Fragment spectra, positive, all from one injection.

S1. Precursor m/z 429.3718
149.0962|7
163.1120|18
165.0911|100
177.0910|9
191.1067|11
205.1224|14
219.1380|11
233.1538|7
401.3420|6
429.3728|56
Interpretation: Ion formula C29H49O2+; adduct and structure open. Likely class: Prenol lipids. (p = 0.98). Retention 18.9 min.
Assigned peaks: 149.0962 = C10H13O+ | 163.1120 = C11H15O+ | 165.0911 = C10H13O2+ | 177.0910 = C11H13O2+ | 191.1067 = C12H15O2+ | 205.1224 = C13H17O2+ | 219.1380 = C14H19O2+ | 233.1538 = C15H21O2+ | 401.3420 = C27H45O2+ (C2H4 lost) | 429.3728 = precursor

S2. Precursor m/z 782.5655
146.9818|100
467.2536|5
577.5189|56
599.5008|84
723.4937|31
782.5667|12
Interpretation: [M+Na]+ of PC 34:1, C42H82NO8P. (p = 0.97). Retention 20.3 min.
Assigned peaks: 146.9818 = C2H5NaO4P+ | 467.2536 = C23H41NaO6P+ | 599.5008 = C37H68NaO4+ | 723.4937 = C39H73NaO8P+ (C3H9N lost) | 782.5667 = precursor

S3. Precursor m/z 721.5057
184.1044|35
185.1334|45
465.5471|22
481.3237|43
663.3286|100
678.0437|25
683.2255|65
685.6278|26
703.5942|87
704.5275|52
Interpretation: Unassigned. Retention 21.1 min.

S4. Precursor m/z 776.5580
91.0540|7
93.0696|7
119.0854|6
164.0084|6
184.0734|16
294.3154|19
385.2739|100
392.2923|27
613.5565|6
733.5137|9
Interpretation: Ion formula C45H79NO7P+; adduct and structure open. Likely class: Glycerophospholipids. (p = 1.00). Retention 21.6 min.
Assigned peaks: 91.0540 = C7H7+ | 93.0696 = C7H9+ | 119.0854 = C9H11+ | 184.0734 = C5H15NO4P+ | 294.3154 = C20H40N+ | 385.2739 = C25H37O3+ | 392.2923 = C20H43NO4P+ | 613.5565 = C41H73O3+

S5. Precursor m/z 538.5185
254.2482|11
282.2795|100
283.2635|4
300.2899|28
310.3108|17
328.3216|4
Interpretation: Ion C34H68NO3+, likely [M+H]+ of C34H67NO3; structure open. Likely class: Fatty Acyls. (p = 0.98). Retention 22.3 min.
Assigned peaks: 254.2482 = C16H32NO+ | 282.2795 = C18H36NO+ | 283.2635 = C18H35O2+ | 300.2899 = C18H38NO2+ | 310.3108 = C20H40NO+ | 328.3216 = C20H42NO2+
Possible structures for C34H67NO3 [M+H]+ (probability): 2-(hexadecanoylamino)ethyl hexadecanoate, CCCCCCCCCCCCCCCC(=O)NCCOC(=O)CCCCCCCCCCCCCCC: 0.25 | N-hexadecanoyl-N-(2-hydroxyethyl)hexadecanamide, CCCCCCCCCCCCCCCC(=O)N(CCO)C(=O)CCCCCCCCCCCCCCC: 0.06 | not listed: 0.69

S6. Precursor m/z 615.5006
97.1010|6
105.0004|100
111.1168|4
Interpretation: Ion C36H71O5S+, likely [M+H]+ of C36H70O5S; structure open. Likely class: Carboxylic acids and derivatives. (p = 0.97). Retention 22.4 min.
Assigned peaks: 97.1010 = C7H13+ | 105.0004 = C3H5O2S+ | 111.1168 = C8H15+

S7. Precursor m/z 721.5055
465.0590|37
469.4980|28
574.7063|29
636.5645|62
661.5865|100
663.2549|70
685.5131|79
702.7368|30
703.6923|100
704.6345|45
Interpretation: Unknown. Retention 22.9 min.

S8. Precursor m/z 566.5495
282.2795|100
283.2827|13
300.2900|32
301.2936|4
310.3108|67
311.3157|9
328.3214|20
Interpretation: Ion C36H72NO3+, likely [M+H]+ of C36H71NO3; structure open. Likely class: Fatty Acyls. (p = 0.98). Retention 23.4 min.
Assigned peaks: 282.2795 = C18H36NO+ | 300.2900 = C18H38NO2+ | 310.3108 = C20H40NO+ | 328.3214 = C20H42NO2+
Possible structures for C36H71NO3 [M+H]+ (probability): N-hexadecanoyl-N-(2-hydroxyethyl)octadecanamide, CCCCCCCCCCCCCCCCCC(=O)N(CCO)C(=O)CCCCCCCCCCCCCCC: 0.06 | CCCCCCCCCCCCCCCCCC(=O)NCCOC(=O)CCCCCCCCCCCCCCC (in silico): 0.03 | CCCCCCCCCCCCCCCCCC(=O)OCCNC(=O)CCCCCCCCCCCCCCC (in silico): 0.03 | not listed: 0.88

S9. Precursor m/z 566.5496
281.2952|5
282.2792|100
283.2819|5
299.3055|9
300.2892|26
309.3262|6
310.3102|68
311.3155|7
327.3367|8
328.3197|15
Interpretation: Ion C36H72NO3+, likely [M+H]+ of C36H71NO3; structure open. Likely class: Fatty Acyls. (p = 0.97). Retention 23.5 min.
Assigned peaks: 282.2792 = C18H36NO+ | 300.2892 = C18H38NO2+ | 310.3102 = C20H40NO+
Possible structures for C36H71NO3 [M+H]+ (probability): N-hexadecanoyl-N-(2-hydroxyethyl)octadecanamide, CCCCCCCCCCCCCCCCCC(=O)N(CCO)C(=O)CCCCCCCCCCCCCCC: 0.06 | CCCCCCCCCCCCCCCCCC(=O)NCCOC(=O)CCCCCCCCCCCCCCC (in silico): 0.03 | CCCCCCCCCCCCCCCCCC(=O)OCCNC(=O)CCCCCCCCCCCCCCC (in silico): 0.03 | not listed: 0.88

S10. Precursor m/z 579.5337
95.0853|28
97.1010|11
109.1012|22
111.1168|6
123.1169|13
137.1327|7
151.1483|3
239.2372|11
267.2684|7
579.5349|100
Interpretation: Ion formula C37H71O4+; adduct and structure open. Likely class: Glycerolipids. (p = 1.00). Retention 24.2 min.
Assigned peaks: 95.0853 = C7H11+ | 97.1010 = C7H13+ | 109.1012 = C8H13+ | 111.1168 = C8H15+ | 123.1169 = C9H15+ | 137.1327 = C10H17+ | 151.1483 = C11H19+ | 239.2372 = C16H31O+ | 267.2684 = C18H35O+ | 579.5349 = precursor

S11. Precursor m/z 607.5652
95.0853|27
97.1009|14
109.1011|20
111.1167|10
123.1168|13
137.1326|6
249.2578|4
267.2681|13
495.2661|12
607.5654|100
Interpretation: Ion formula C39H75O4+; adduct and structure open. Likely class: Glycerolipids. (p = 0.95). Retention 25.2 min.
Assigned peaks: 95.0853 = C7H11+ | 97.1009 = C7H13+ | 109.1011 = C8H13+ | 111.1167 = C8H15+ | 123.1168 = C9H15+ | 137.1326 = C10H17+ | 249.2578 = C18H33+ | 267.2681 = C18H35O+ | 607.5654 = precursor

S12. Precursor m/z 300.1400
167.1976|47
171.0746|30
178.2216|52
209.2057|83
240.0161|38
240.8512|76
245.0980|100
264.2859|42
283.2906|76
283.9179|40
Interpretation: No confident match or formula. Retention 26.8 min.

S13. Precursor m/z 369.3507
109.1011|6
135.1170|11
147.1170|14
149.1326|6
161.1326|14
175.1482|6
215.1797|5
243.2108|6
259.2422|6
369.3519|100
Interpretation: Ion formula C27H45+; adduct and structure open. Likely class: Steroids and steroid derivatives. (p = 1.00). Retention 27.6 min.
Assigned peaks: 109.1011 = C8H13+ | 135.1170 = C10H15+ | 147.1170 = C11H15+ | 149.1326 = C11H17+ | 161.1326 = C12H17+ | 175.1482 = C13H19+ | 215.1797 = C16H23+ | 243.2108 = C18H27+ | 259.2422 = C19H31+ | 369.3519 = precursor

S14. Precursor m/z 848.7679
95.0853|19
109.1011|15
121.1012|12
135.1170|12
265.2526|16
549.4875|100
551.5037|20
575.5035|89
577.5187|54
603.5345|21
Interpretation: Lipid: TG 50:2 (C53H98O6, [M+NH4]+). Retention 27.6 min.
Assigned peaks: 95.0853 = C7H11+ | 109.1011 = C8H13+ | 121.1012 = C9H13+ | 135.1170 = C10H15+ | 265.2526 = C18H33O+ | 549.4875 = C35H65O4+ | 551.5037 = C35H67O4+ | 575.5035 = C37H67O4+ | 577.5187 = C37H69O4+ | 603.5345 = C39H71O4+

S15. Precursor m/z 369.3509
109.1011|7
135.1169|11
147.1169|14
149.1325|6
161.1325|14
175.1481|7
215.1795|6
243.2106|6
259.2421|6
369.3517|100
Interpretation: Ion formula C27H45+; adduct and structure open. Likely class: Steroids and steroid derivatives. (p = 1.00). Retention 27.9 min.
Assigned peaks: 109.1011 = C8H13+ | 135.1169 = C10H15+ | 147.1169 = C11H15+ | 149.1325 = C11H17+ | 161.1325 = C12H17+ | 175.1481 = C13H19+ | 215.1795 = C16H23+ | 243.2106 = C18H27+ | 259.2421 = C19H31+ | 369.3517 = precursor

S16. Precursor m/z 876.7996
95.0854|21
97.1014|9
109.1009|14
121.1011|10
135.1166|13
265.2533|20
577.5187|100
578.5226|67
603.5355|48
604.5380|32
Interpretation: [M+NH4]+ of TG 52:2, C55H102O6 (rule-based lipid annotation). Retention 28.0 min.
Assigned peaks: 95.0854 = C7H11+ | 97.1014 = C7H13+ | 109.1009 = C8H13+ | 121.1011 = C9H13+ | 135.1166 = C10H15+ | 265.2533 = C18H33O+ | 577.5187 = C37H69O4+ | 603.5355 = C39H71O4+

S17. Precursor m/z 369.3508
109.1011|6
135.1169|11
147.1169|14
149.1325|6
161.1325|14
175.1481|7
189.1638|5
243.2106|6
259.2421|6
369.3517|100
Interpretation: Ion formula C27H45+; adduct and structure open. Likely class: Steroids and steroid derivatives. (p = 1.00). Retention 28.1 min.
Assigned peaks: 109.1011 = C8H13+ | 135.1169 = C10H15+ | 147.1169 = C11H15+ | 149.1325 = C11H17+ | 161.1325 = C12H17+ | 175.1481 = C13H19+ | 189.1638 = C14H21+ | 243.2106 = C18H27+ | 259.2421 = C19H31+ | 369.3517 = precursor

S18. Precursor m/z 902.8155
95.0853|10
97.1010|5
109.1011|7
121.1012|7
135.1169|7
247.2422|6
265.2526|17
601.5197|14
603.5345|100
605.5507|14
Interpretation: triacylglycerol; TG 54:3; C57H104O6; [M+NH4]+. Retention 28.1 min.
Assigned peaks: 95.0853 = C7H11+ | 97.1010 = C7H13+ | 109.1011 = C8H13+ | 121.1012 = C9H13+ | 135.1169 = C10H15+ | 247.2422 = C18H31+ | 265.2526 = C18H33O+ | 601.5197 = C39H69O4+ | 603.5345 = C39H71O4+ | 605.5507 = C39H73O4+

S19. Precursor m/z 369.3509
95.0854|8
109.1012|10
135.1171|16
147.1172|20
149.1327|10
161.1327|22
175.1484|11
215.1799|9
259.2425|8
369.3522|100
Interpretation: Ion formula C27H45+; adduct and structure open. Likely class: Steroids and steroid derivatives. (p = 1.00). Retention 28.3 min.
Assigned peaks: 95.0854 = C7H11+ | 109.1012 = C8H13+ | 135.1171 = C10H15+ | 147.1172 = C11H15+ | 149.1327 = C11H17+ | 161.1327 = C12H17+ | 175.1484 = C13H19+ | 215.1799 = C16H23+ | 259.2425 = C19H31+ | 369.3522 = precursor

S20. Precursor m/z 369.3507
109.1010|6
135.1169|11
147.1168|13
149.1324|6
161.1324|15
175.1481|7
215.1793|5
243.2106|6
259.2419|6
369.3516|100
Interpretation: Ion formula C27H45+; adduct and structure open. Likely class: Steroids and steroid derivatives. (p = 1.00). Retention 28.4 min.
Assigned peaks: 109.1010 = C8H13+ | 135.1169 = C10H15+ | 147.1168 = C11H15+ | 149.1324 = C11H17+ | 161.1324 = C12H17+ | 175.1481 = C13H19+ | 215.1793 = C16H23+ | 243.2106 = C18H27+ | 259.2419 = C19H31+ | 369.3516 = precursor

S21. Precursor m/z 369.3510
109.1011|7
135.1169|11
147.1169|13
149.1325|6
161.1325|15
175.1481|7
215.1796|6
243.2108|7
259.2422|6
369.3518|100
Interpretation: Ion formula C27H45+; adduct and structure open. Likely class: Steroids and steroid derivatives. (p = 1.00). Retention 28.5 min.
Assigned peaks: 109.1011 = C8H13+ | 135.1169 = C10H15+ | 147.1169 = C11H15+ | 149.1325 = C11H17+ | 161.1325 = C12H17+ | 175.1481 = C13H19+ | 215.1796 = C16H23+ | 243.2108 = C18H27+ | 259.2422 = C19H31+ | 369.3518 = precursor

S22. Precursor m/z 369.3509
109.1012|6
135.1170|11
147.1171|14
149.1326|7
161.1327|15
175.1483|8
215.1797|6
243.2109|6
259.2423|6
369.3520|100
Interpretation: Ion formula C27H45+; adduct and structure open. Likely class: Steroids and steroid derivatives. (p = 1.00). Retention 28.9 min.
Assigned peaks: 109.1012 = C8H13+ | 135.1170 = C10H15+ | 147.1171 = C11H15+ | 149.1326 = C11H17+ | 161.1327 = C12H17+ | 175.1483 = C13H19+ | 215.1797 = C16H23+ | 243.2109 = C18H27+ | 259.2423 = C19H31+ | 369.3520 = precursor

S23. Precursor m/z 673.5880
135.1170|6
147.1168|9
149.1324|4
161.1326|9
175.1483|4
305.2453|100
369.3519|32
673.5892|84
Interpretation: Ion formula C45H78NaO2+; adduct and structure open. Likely class: Steroids and steroid derivatives. (p = 0.97). Retention 29.1 min.
Assigned peaks: 135.1170 = C10H15+ | 147.1168 = C11H15+ | 149.1324 = C11H17+ | 161.1326 = C12H17+ | 175.1483 = C13H19+ | 305.2453 = C18H34NaO2+ | 369.3519 = C27H45+ | 673.5892 = precursor

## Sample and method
Organism or sample type: Homo sapiens
Acquired on: LTQ Velos ETD
Material: cerebrospinal fluid
Method: lipidomics LC-MS/MS positive mode
Clinical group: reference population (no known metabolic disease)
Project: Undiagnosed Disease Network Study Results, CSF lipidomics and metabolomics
